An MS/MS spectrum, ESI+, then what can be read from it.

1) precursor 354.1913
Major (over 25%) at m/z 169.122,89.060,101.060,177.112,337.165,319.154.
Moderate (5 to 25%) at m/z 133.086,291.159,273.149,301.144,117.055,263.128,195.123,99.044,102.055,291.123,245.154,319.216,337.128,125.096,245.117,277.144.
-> Ion formula C18H28NO6+; adduct and structure open. Confidence 0.99. Retention time: 376 s.

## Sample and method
Source given for the study: Ocean Environmental Samples
MS platform: Q Exactive
Method: Q Exactive
Title: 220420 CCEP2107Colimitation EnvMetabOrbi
